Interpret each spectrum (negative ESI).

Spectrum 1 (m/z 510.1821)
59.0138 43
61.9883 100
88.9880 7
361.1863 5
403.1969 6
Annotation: Unknown. CE 27.5.

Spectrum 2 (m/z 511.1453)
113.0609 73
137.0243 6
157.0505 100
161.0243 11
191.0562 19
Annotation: Formula C23H28O13 ([M-H]-), rings plus double bonds: 10. No structure assigned. CE 27.5.
Fragment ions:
  191.0562: C7H11O6-
  161.0243: C9H5O3-
  157.0505: C7H9O4-
  137.0243: C7H5O3-
  113.0609: C6H9O2-

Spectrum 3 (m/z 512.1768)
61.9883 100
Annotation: No confident match or formula. CE 27.5.

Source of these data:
Study organism: Forsythia viridissima
Acquired on: Q Exactive
Project: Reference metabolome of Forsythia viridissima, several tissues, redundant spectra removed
